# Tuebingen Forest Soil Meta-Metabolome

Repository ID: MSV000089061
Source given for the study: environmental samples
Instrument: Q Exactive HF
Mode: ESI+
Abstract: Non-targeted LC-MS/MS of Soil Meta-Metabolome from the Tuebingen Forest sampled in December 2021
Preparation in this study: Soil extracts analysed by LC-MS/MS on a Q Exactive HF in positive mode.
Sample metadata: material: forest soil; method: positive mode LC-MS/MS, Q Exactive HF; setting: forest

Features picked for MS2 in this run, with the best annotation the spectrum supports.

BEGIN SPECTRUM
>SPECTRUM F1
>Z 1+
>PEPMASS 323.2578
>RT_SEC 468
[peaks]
69.070   2, 74.097   3, 81.070   2, 95.086   13 [C7H11+], 107.086   4 [C8H11+],
109.101   8 [C8H13+], 121.101   7, 123.117   2, 127.075   3, 135.117   10,
149.133   5 [C11H17+], 191.179   100 [C14H23+], 192.183   17, 217.195   2
END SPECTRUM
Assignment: Composition C20H35O3+; not identified further. Confidence 1.00.

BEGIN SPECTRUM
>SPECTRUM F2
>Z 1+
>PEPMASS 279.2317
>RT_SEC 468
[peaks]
57.071   14 [C4H9+], 67.055   72 [C5H7+], 69.070   19 [C5H9+], 71.086   36 [C5H11+], 81.070   100 [C6H9+],
85.102   34 [C6H13+], 91.055   12 [C7H7+], 93.070   18 [C7H9+], 95.086   71 [C7H11+], 99.081   25 [C6H11O+],
107.086   16 [C8H11+], 109.101   29 [C8H13+], 113.096   32 [C7H13O+], 121.101   13, 123.117   12 [C9H15+],
133.101   16, 147.116   18 [C11H15+], 279.232   31 [C18H31O2+ precursor]
END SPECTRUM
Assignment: Composition C18H31O2+; not identified further. Likely class: Fatty Acyls. Confidence 1.00.

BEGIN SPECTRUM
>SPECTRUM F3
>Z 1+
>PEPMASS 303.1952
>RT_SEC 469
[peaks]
81.070   22 [C6H9+], 93.070   16 [C7H9+], 95.086   29 [C7H11+], 107.086   17 [C8H11+], 109.101   25 [C8H13+],
119.086   19 [C9H11+], 121.101   62, 123.117   16 [C9H15+], 133.101   16, 135.117   16,
137.096   51 [C9H13O+], 139.112   25 [C9H15O+], 147.117   18 [C11H15+], 149.096   22 [C10H13O+], 163.111   15 [C11H15O+],
257.190   58 [C18H25O+ (loss of CH2O2)], 257.226   14, 303.195   100 [C19H27O3+ precursor]
END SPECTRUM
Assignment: Ion C19H27O3+, likely [M+H]+ of C19H26O3; structure open. Likely class: Prenol lipids. Confidence 0.79.
Ranked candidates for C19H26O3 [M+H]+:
CC1(C(=O)O)CCCC2(C)C3=CCC4CC3(CCC12)CC4=O (7%)
CC12CCCC3(COC1=O)C1CCC4CC1(CCC23)CC4=O (7%)
CC12CCCC3(OC1=O)C2CCC12CC(=O)C(CCC13C)C2 (5%)
other (81%)

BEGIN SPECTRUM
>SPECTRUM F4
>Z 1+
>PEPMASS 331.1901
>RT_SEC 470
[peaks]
74.097   22, 81.070   19 [C6H9+], 95.086   18 [C7H11+], 107.085   16 [C8H11+], 109.102   15 [C8H13+],
123.117   14 [C9H15+], 147.116   14 [C11H15+], 159.117   12 [C12H15+], 197.133   80 [C15H17+], 203.107   48 [C13H15O2+],
207.116   14, 225.127   28 [C16H17O+], 239.179   40 [C18H23+ (loss of C2H4O4)], 267.174   38 [C19H23O+ (loss of CH2O2 + H2O)], 269.189   13 [C19H25O+ (loss of CH2O3)],
285.185   100 [C19H25O2+ (loss of CH2O2)], 286.187   21, 315.195   17
END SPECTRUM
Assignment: Ion C20H27O4+, likely [M+H]+ of C20H26O4; structure open. Confidence 0.84.

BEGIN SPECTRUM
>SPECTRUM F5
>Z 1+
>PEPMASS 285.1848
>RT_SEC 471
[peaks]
69.071   33 [C5H9+], 81.070   51 [C6H9+], 95.086   54 [C7H11+], 107.086   37 [C8H11+], 109.102   40 [C8H13+],
119.086   33 [C9H11+], 145.101   33 [C11H13+], 149.096   36 [C10H13O+], 155.086   36 [C12H11+], 183.117   34 [C14H15+],
185.133   32 [C14H17+], 197.132   100 [C15H17+ (loss of C4H8O2)], 203.107   64 [C13H15O2+ (loss of C6H10)], 225.127   47 [C16H17O+ (loss of C3H8O)], 225.163   45 [C17H21+ (loss of C2H4O2)],
239.180   39 [C18H23+ (loss of CH2O2)], 267.173   38, 285.184   75 [C19H25O2+ precursor]
END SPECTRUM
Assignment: Composition C19H25O2+; not identified further. Confidence 1.00.

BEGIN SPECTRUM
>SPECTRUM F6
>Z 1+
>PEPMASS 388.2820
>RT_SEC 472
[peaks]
57.071   4 [C4H9+], 69.070   2 [C5H9+], 74.097   37 [C4H12N+], 81.070   2 [C6H9+], 89.060   2,
93.070   2 [C7H9+], 95.086   3 [C7H11+], 121.101   1, 131.918   1, 133.101   1,
135.116   1, 149.024   2, 303.349   1, 329.245   7 [C20H34NaO2+ (loss of C2H5NO)], 330.248   2,
345.287   8, 370.271   4 [C22H37NNaO2+ (loss of H2O)], 388.282   100 [C22H39NNaO3+ precursor]
END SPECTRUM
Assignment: Composition C22H39NNaO3+; not identified further. Another ion of the same compound would help confirm this. Confidence 0.96.

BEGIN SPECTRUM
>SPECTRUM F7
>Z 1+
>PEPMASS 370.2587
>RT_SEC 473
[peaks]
57.070   14 [C4H9+], 74.097   100, 90.977   10, 95.086   15 [C7H11+], 107.086   9 [C8H11+],
121.101   15, 123.117   8 [C9H15+], 133.101   8, 135.117   10, 147.116   9 [C11H15+],
193.123   8 [C12H17O2+], 219.922   15, 243.212   17 [C18H27+], 268.263   20 [C17H34NO+], 271.205   25 [C19H27O+ (loss of CH9NO4)],
289.215   22, 307.281   8, 317.209   10
END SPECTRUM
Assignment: Composition C20H36NO5+; not identified further. Confidence 1.00.

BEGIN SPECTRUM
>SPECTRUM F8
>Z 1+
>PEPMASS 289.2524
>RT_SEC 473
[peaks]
69.070   11 [C5H9+], 81.070   23 [C6H9+], 83.049   11 [C5H7O+], 90.977   12, 93.070   12 [C7H9+],
95.086   35 [C7H11+], 107.086   18 [C8H11+], 109.101   20 [C8H13+], 121.101   26, 123.117   11 [C9H15+],
133.101   13, 135.117   22, 149.132   15 [C11H17+], 191.179   100 [C14H23+ (loss of C6H10O)], 192.183   17,
243.137   12, 271.204   14, 289.253   10 [C20H33O+ precursor]
END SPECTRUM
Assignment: Composition C20H33O+; not identified further. Confidence 1.00.

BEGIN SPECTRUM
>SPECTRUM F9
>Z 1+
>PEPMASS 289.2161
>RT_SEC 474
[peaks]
69.070   20 [C5H9+], 81.070   32 [C6H9+], 93.070   29 [C7H9+], 95.086   44 [C7H11+], 107.086   31 [C8H11+],
109.101   35 [C8H13+], 121.101   30, 123.081   21 [C8H11O+], 123.117   22 [C9H15+], 135.117   25,
137.060   22 [C8H9O2+], 161.096   62 [C11H13O+], 191.179   36 [C14H23+ (loss of C5H6O2)], 225.127   32, 243.138   66,
271.206   100 [C19H27O+ (loss of H2O)], 272.208   21, 289.215   83 [C19H29O2+ precursor]
END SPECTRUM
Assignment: Composition C19H29O2+; not identified further. Confidence 0.99.

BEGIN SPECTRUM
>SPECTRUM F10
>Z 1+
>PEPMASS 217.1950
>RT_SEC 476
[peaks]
69.071   23 [C5H9+], 80.948   15, 81.070   26 [C6H9+], 93.070   31 [C7H9+], 95.086   49 [C7H11+],
105.070   25 [C8H9+], 107.086   39 [C8H11+], 109.101   40 [C8H13+], 119.086   34 [C9H11+ (loss of C7H14)], 121.101   38,
123.117   23 [C9H15+ (loss of C7H10)], 133.101   27, 135.117   30, 147.117   44 [C11H15+ (loss of C5H10)], 161.132   58 [C12H17+ (loss of C4H8)],
175.148   15 [C13H19+ (loss of C3H6)], 188.987   14, 217.195   100 [C16H25+ precursor]
END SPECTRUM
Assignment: Composition C16H25+; not identified further. Confidence 1.00.

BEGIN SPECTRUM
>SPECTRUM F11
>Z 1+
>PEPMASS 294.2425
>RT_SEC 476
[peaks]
60.045   17 [C2H6NO+], 67.055   15 [C5H7+], 69.070   14 [C5H9+], 81.070   23 [C6H9+], 93.070   16 [C7H9+],
95.086   31 [C7H11+], 107.086   15 [C8H11+], 109.101   24 [C8H13+], 121.101   21, 135.117   15,
147.117   9 [C11H15+], 161.132   12 [C12H17+], 191.179   100 [C14H23+], 192.183   16, 217.195   61 [C16H25+ (loss of C2H7NO2)],
218.198   13, 251.181   9, 276.231   11
END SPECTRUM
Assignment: Tentative composition C18H32NO2+. Confidence 0.85.

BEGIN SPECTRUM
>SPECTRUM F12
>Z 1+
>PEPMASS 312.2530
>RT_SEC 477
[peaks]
55.055   12 [C4H7+], 60.045   100 [C2H6NO+], 67.055   12 [C5H7+], 69.070   29 [C5H9+], 81.070   25 [C6H9+],
83.086   17 [C6H11+], 95.086   24 [C7H11+], 97.102   19 [C7H13+], 107.086   9 [C8H11+], 109.102   17 [C8H13+],
121.101   9, 133.101   10, 135.117   9, 147.117   10 [C11H15+], 213.127   11,
217.195   9 [C16H25+ (loss of C2H9NO3)], 235.205   9, 269.190   8
END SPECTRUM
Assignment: Composition C18H34NO3+; not identified further. Confidence 0.92.

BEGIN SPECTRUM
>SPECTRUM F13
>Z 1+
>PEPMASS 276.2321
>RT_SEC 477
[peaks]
69.070   14 [C5H9+], 81.070   25 [C6H9+], 93.070   22 [C7H9+], 95.086   45 [C7H11+], 107.086   27 [C8H11+],
109.101   37 [C8H13+], 119.086   15 [C9H11+], 121.101   43, 123.117   16 [C9H15+], 133.101   15,
135.117   27, 147.117   25 [C11H15+], 161.132   32 [C12H17+], 191.179   37 [C14H23+ (loss of C4H7NO)], 217.195   100 [C16H25+ (loss of C2H5NO)],
218.198   20, 234.221   14 [C16H28N+ (loss of C2H2O)], 276.232   22 [C18H30NO+ precursor]
END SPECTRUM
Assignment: Tentative composition C18H30NO+. Confidence 0.82.

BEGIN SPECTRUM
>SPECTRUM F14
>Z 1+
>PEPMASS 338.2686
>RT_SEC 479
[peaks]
55.055   14 [C4H7+], 74.097   9, 81.070   10 [C6H9+], 95.086   17 [C7H11+], 109.102   9 [C8H13+],
123.081   14 [C8H11O+], 123.117   100 [C9H15+], 124.121   11, 135.080   56 [C9H11O+], 191.179   26 [C14H23+],
205.159   82 [C14H21O+], 206.162   15, 217.196   14 [C16H25+], 261.221   26 [C18H29O+ (loss of C2H7NO2)], 262.225   6,
276.232   10 [C18H30NO+ (loss of C2H6O2)], 303.232   40 [C20H31O2+ (loss of H2O + NH3)], 304.236   12
END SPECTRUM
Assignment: Ion C20H36NO3+, likely [M+NH4]+ of C20H32O3; structure open. Confidence 0.97.
Ranked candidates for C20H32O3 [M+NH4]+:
CC1=CC(=O)CC2C1(C)CCC(C)C2(C)CCC(C)CC(=O)O (44%)
Grindelic acid, CC1=CCC2C(C)(C)CCCC2(C)C12CCC(C)(CC(=O)O)O2 (18%)
CC1=C(CCC(C)CC(=O)O)C2(C)CCCC(C)(C)C2CC1=O (13%)
6-Oxocativic acid, CC1=CC(=O)C2C(C)(C)CCCC2(C)C1CCC(C)CC(=O)O (5%)
other (20%)

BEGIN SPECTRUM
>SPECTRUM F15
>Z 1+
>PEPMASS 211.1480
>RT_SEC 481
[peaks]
55.055   2, 69.070   3, 73.029   3, 95.085   3, 107.086   3,
123.080   5, 129.070   3, 141.000   3, 141.069   3, 143.085   2,
153.091   7, 155.085   100 [C12H11+ (loss of C4H8)], 156.089   12, 169.101   14 [C13H13+ (loss of C3H6)], 170.105   3,
171.116   3, 183.117   5 [C14H15+ (loss of C2H4)], 211.149   24 [C16H19+ precursor]
END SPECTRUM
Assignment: Composition C16H19+; not identified further. Confidence 0.99.

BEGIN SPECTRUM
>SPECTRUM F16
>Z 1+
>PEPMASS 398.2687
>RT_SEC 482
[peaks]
57.071   12 [C4H9+], 74.097   100 [C4H12N+], 75.100   6, 95.086   5 [C7H11+], 119.085   4,
121.102   6, 133.101   4, 147.116   4 [C11H15+], 239.143   21 [C17H19O+], 240.147   4,
281.190   7 [C20H25O+], 283.132   4 [C18H19O3+], 307.200   3, 310.154   5, 325.180   56 [C21H25O3+ (loss of C4H11N)],
326.183   13, 327.188   4, 381.278   4
END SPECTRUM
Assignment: Composition C25H36NO3+; not identified further. Confidence 0.93.
Ranked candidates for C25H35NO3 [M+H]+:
CCN(CC)C1CCCCc2ccc(OC)c(c2)Oc2cc(ccc2OC)CC1 (13%)
other (87%)

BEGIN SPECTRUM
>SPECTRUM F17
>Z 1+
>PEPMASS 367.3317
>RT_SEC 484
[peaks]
57.071   7 [C4H9+], 69.070   3, 74.097   100 [C4H12N+], 75.100   3, 81.070   6 [C6H9+],
85.066   3, 95.086   6 [C7H11+], 107.086   4 [C8H11+], 109.102   4 [C8H13+], 133.101   3,
143.878   4, 191.180   3, 217.195   4, 223.832   5, 251.179   4,
306.280   10 [C20H36NO+ (loss of C2H7NO)], 338.185   4, 351.199   12
END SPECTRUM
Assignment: Composition C22H43N2O2+; not identified further. Confidence 0.99.

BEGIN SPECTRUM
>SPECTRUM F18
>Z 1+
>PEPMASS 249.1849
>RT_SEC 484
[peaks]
71.050   24 [C4H7O+], 81.070   6 [C6H9+], 93.070   6 [C7H9+], 95.086   6 [C7H11+], 109.102   6 [C8H13+],
119.086   6 [C9H11+], 121.101   31, 123.117   6 [C9H15+], 133.101   5, 135.117   12,
149.096   6 [C10H13O+], 163.112   7 [C11H15O+ (loss of C5H10O)], 179.143   35 [C12H19O+ (loss of C4H6O)], 180.147   6, 191.179   11 [C14H23+ (loss of C2H2O2)],
209.133   7, 231.174   10 [C16H23O+ (loss of H2O)], 249.185   100 [C16H25O2+ precursor]
END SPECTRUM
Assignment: Ion C16H25O2+, likely [M+H]+ of C16H24O2; structure open. Confidence 0.90.

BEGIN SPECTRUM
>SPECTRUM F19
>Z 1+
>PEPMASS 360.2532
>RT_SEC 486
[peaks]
60.045   27 [C2H6NO+], 74.097   26 [C4H12N+], 81.070   12 [C6H9+], 95.086   23 [C7H11+], 105.070   16 [C8H9+],
107.086   14 [C8H11+], 109.102   24 [C8H13+], 121.101   27, 133.101   25, 135.117   22,
145.101   16 [C11H13+], 147.117   49 [C11H15+], 159.116   18 [C12H15+], 161.133   13 [C12H17+], 199.148   23 [C15H19+],
255.211   100 [C19H27+], 256.213   22, 301.215   42
END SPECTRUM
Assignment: Ion C22H34NO3+, likely [M+H]+ of C22H33NO3; structure open. Likely class: Prenol lipids. Confidence 0.96.

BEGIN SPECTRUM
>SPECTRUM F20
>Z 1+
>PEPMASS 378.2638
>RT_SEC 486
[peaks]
57.070   13 [C4H9+], 62.982   28, 67.055   8 [C5H7+], 69.070   7 [C5H9+], 72.081   6,
74.097   100, 81.070   15 [C6H9+], 88.076   44, 93.070   7 [C7H9+], 95.086   33 [C7H11+],
107.086   7 [C8H11+], 109.102   21 [C8H13+], 130.086   11, 135.117   12, 149.132   16 [C11H17+],
191.179   38 [C14H23+], 205.195   7 [C15H25+], 212.128   6 [C11H18NO3+]
END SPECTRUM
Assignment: Composition C22H36NO4+; not identified further. Confidence 1.00.

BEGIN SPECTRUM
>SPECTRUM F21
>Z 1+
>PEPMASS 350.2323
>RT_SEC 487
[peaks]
81.070   39 [C6H9+], 95.086   49 [C7H11+], 105.070   44 [C8H9+], 107.086   33 [C8H11+], 145.101   84 [C11H13+],
147.117   71 [C11H15+], 157.101   41 [C12H13+], 159.117   93 [C12H15+], 169.101   35 [C13H13+], 171.117   39 [C13H15+],
173.132   43 [C13H17+], 209.132   32, 211.148   42, 227.179   42 [C17H23+], 241.195   51 [C18H25+],
251.179   49 [C19H23+ (loss of CH9NO4)], 269.190   100 [C19H25O+ (loss of CH7NO3)], 287.200   33 [C19H27O2+ (loss of CH5NO2)]
END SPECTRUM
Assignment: Ion C20H32NO4+, likely [M+NH4]+ of C20H28O4; structure open. Confidence 0.99.

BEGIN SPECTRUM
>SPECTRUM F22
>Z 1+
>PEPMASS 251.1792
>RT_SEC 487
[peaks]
81.070   24 [C6H9+], 95.086   37 [C7H11+], 105.070   20 [C8H9+], 107.086   21 [C8H11+], 143.085   17 [C11H11+],
155.086   24 [C12H11+ (loss of C7H12)], 157.102   18 [C12H13+ (loss of C7H10)], 169.101   25 [C13H13+ (loss of C6H10)], 181.101   18 [C14H13+ (loss of C5H10)], 183.117   17 [C14H15+ (loss of C5H8)],
191.179   18, 195.117   71 [C15H15+ (loss of C4H8)], 196.121   17, 197.133   16 [C15H17+ (loss of C4H6)], 209.132   70 [C16H17+ (loss of C3H6)],
210.137   15, 211.147   18, 251.179   100 [C19H23+ precursor]
END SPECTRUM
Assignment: Composition C19H23+; not identified further. May be an in-source fragment. Confidence 0.99.

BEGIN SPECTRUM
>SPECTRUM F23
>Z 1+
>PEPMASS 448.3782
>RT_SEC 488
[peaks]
57.071   15 [C4H9+], 74.097   100 [C4H12N+], 81.070   11 [C6H9+], 95.086   12 [C7H11+], 105.070   12 [C8H9+],
107.086   17 [C8H11+], 109.101   12 [C8H13+], 119.086   16 [C9H11+], 121.101   17, 133.101   22,
135.117   15, 147.117   13 [C11H15+], 159.117   10 [C12H15+], 161.132   22 [C12H17+], 175.148   47 [C13H19+],
185.132   12 [C14H17+], 343.248   15, 419.330   22
END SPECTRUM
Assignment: Composition C28H50NO3+; not identified further. Likely class: Steroids and steroid derivatives. Confidence 0.97.
Ranked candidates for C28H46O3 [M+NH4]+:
CC(CCC(=O)OC(C)(C)C)C1CCC2C3C(=O)CC4CCCCC4(C)C3CCC12C (13%)
CC(CCC(=O)OC(C)(C)C)C1CCC2C3CCC4CC(=O)CCC4(C)C3CCC12C (in silico) (8%)
other (79%)

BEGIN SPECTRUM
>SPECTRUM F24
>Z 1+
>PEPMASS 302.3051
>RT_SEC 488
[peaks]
57.071   8 [C4H9+], 69.070   4 [C5H9+], 70.066   9, 81.070   6 [C6H9+], 88.076   16,
93.071   4 [C7H9+], 95.086   6 [C7H11+], 102.092   4, 106.087   12, 107.085   5 [C8H11+],
109.102   4 [C8H13+], 123.117   4 [C9H15+], 135.116   4, 147.117   3, 149.132   4 [C11H17+],
257.226   6, 284.295   8 [C18H38NO+ (loss of H2O)], 302.305   100 [C18H40NO2+ precursor]
END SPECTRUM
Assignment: Composition C18H40NO2+; not identified further. Confidence 1.00.

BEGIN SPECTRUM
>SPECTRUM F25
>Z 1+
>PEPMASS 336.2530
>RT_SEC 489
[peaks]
58.066   100, 60.045   58, 67.055   40 [C5H7+], 69.070   41 [C5H9+], 74.097   100,
79.055   59 [C6H7+], 81.070   80 [C6H9+], 93.070   96 [C7H9+], 95.086   69 [C7H11+], 107.086   78 [C8H11+],
109.101   50 [C8H13+], 119.086   51 [C9H11+], 121.101   89, 133.101   45, 135.117   89,
149.132   40 [C11H17+], 191.179   100 [C14H23+], 277.216   41 [C18H29O2+ (loss of C2H5NO)]
END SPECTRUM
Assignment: Composition C20H34NO3+; not identified further. Confidence 1.00.

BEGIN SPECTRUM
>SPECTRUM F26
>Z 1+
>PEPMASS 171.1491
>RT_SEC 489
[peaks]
55.055   12 [C4H7+], 57.034   52 [C3H5O+], 72.045   92 [C3H6NO+ (loss of C6H13N)], 83.086   23 [C6H11+ (loss of C3H8N2O)], 89.071   100 [C3H9N2O+ (loss of C6H10)],
90.904   13, 100.112   9 [C6H14N+ (loss of C3H5NO)], 118.065   9, 122.019   16, 131.085   21,
131.930   17, 132.081   27, 146.081   27, 148.976   9, 149.940   25,
150.014   33, 159.104   8, 171.149   78 [C9H19N2O+ precursor]
END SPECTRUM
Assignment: Ion C9H19N2O+, likely [M+H]+ of C9H18N2O; structure open. Confidence 0.94.

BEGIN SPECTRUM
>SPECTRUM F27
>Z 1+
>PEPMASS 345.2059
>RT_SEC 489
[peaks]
74.097   7, 95.086   4 [C7H11+], 109.065   4, 109.102   3, 121.101   3,
187.075   11 [C12H11O2+], 191.179   8 [C14H23+], 203.106   100 [C13H15O2+], 204.110   16, 215.107   11 [C14H15O2+],
229.122   13 [C15H17O2+], 242.129   3, 243.138   15 [C16H19O2+], 243.174   9 [C17H23O+], 244.178   3,
285.185   13 [C19H25O2+ (loss of C2H4O2)], 286.188   4, 345.205   38 [C21H29O4+ precursor]
END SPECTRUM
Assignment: Ion C21H29O4+, likely [M+H]+ of C21H28O4; structure open. Likely class: Prenol lipids. Confidence 0.95.

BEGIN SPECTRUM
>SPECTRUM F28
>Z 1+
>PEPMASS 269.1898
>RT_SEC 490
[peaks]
71.050   20 [C4H7O+], 81.070   19 [C6H9+], 85.065   35 [C5H9O+], 95.086   19 [C7H11+], 117.070   33 [C9H9+],
129.070   17 [C10H9+], 155.086   56 [C12H11+], 159.117   100 [C12H15+], 169.101   37 [C13H13+], 171.117   72 [C13H15+ (loss of C6H10O)],
173.132   32 [C13H17+ (loss of C6H8O)], 183.117   16 [C14H15+ (loss of C5H10O)], 197.133   47 [C15H17+ (loss of C4H8O)], 201.164   17 [C15H21+ (loss of C4H4O)], 211.148   47 [C16H19+ (loss of C3H6O)],
213.164   20 [C16H21+ (loss of C3H4O)], 253.195   26, 269.190   32 [C19H25O+ precursor]
END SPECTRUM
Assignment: Composition C19H25O+; not identified further. Confidence 1.00.

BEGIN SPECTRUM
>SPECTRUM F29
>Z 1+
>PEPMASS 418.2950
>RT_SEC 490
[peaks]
57.071   15 [C4H9+], 71.086   10 [C5H11+], 74.097   100 [C4H12N+], 75.100   4, 80.948   2,
85.102   5 [C6H13+], 90.977   2, 93.070   2, 109.101   2, 135.117   2,
149.024   8 [C8H5O3+], 203.107   6 [C13H15O2+], 345.205   7
END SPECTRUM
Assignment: Composition C25H40NO4+; not identified further. Confidence 0.98.
